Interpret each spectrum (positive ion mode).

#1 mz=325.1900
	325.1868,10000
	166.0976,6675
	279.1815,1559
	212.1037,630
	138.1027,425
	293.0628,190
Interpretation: Unassigned. Retention 5.4 min.

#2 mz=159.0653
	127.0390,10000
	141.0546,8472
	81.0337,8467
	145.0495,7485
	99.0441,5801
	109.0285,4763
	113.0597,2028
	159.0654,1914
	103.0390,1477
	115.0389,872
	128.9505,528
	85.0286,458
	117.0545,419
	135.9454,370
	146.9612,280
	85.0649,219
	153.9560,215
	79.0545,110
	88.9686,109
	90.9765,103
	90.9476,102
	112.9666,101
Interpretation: Fragments: 145.0495 C6H9O4+, 141.0546 C7H9O3+, 127.0390 C6H7O3+, 109.0285 C6H5O2+, 99.0441 C5H7O2+, 81.0337 C5H5O+. Ion formula C7H11O4+; adduct and structure open. Estimated probability 1.00. Retention 5.5 min.

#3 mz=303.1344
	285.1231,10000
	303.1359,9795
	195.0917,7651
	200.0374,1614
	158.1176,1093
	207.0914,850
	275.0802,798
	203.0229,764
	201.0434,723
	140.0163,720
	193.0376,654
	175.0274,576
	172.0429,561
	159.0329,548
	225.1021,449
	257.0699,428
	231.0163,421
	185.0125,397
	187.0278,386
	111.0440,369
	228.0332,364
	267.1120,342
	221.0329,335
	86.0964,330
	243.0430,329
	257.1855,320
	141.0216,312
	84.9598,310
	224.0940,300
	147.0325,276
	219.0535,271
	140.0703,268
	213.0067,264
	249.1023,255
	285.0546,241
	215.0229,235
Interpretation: Main product ions: 285.1231 C16H17N2O3+, 195.0917 C13H11N2+. C16H19N2O4+; most likely C16H18N2O4 as [M+H]+. No structure assigned. Estimated probability 0.91. Retention 5.5 min.
Possible structures for C16H18N2O4 [M+H]+ (probability): Aspergillspin B, OCC(O)C(O)CC(O)c1nccc2c1[nH]c1ccccc12 (0.53) | not listed (0.47)

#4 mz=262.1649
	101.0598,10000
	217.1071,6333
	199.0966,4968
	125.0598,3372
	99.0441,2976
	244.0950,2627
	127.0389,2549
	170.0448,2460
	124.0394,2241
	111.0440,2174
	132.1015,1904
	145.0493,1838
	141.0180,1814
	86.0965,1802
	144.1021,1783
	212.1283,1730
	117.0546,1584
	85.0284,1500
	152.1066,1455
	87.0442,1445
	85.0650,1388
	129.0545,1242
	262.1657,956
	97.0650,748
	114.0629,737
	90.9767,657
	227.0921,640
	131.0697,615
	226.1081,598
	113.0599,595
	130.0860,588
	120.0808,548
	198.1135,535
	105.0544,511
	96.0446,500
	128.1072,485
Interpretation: Main product ions: 217.1071 C10H17O5+, 101.0598 C5H9O2+. Ion formula C12H24NO5+; adduct and structure open. Estimated probability 0.98. Retention 5.4 min.

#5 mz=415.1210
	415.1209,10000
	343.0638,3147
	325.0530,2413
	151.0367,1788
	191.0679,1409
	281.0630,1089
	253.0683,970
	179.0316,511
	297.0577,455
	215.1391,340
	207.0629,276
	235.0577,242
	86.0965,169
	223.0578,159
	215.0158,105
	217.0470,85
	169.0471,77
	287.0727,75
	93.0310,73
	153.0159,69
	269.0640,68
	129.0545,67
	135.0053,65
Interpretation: C16H24NaO11+; most likely C16H24O11 as [M+Na]+. No structure assigned. Estimated probability 0.96. Retention 5.4 min.

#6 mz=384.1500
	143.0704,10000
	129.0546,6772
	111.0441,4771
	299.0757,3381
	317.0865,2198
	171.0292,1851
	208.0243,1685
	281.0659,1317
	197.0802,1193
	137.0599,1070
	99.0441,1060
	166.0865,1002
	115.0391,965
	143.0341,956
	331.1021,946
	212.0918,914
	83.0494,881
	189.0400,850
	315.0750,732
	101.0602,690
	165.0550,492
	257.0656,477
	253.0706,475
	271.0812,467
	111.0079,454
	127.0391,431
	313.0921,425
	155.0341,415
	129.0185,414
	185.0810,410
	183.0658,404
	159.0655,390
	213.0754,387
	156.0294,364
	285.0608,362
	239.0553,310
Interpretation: C14H26NO11+; most likely C14H22O11 as [M+NH4]+. No structure assigned. Estimated probability 0.96. Retention 5.5 min.

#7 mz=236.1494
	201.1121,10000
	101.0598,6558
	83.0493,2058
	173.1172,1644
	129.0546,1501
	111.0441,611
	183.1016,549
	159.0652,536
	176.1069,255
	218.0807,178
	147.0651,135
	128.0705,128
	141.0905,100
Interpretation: Ion formula C10H22NO5+; adduct and structure open. Estimated probability 1.00. Retention 5.6 min.

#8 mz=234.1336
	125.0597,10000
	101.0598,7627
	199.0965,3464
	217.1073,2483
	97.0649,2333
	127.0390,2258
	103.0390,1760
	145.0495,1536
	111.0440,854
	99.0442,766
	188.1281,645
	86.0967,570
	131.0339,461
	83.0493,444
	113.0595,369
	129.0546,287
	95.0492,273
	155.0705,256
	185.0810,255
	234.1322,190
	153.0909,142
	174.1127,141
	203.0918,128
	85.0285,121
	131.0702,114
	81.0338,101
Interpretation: Fragment formulas: 199.0965 C10H15O4+, 125.0597 C7H9O2+, 101.0598 C5H9O2+. C10H20NO5+; most likely C10H16O5 as [M+NH4]+. No structure assigned. Estimated probability 0.75. Retention 5.5 min.

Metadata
Source: Serratia plymuthica
MS platform: Q-Exactive
Preparation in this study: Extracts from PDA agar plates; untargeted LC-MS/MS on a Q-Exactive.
Medium: PDA agar
Treatment: monoculture
Title: Fusarium - Serratia Interaction
MassIVE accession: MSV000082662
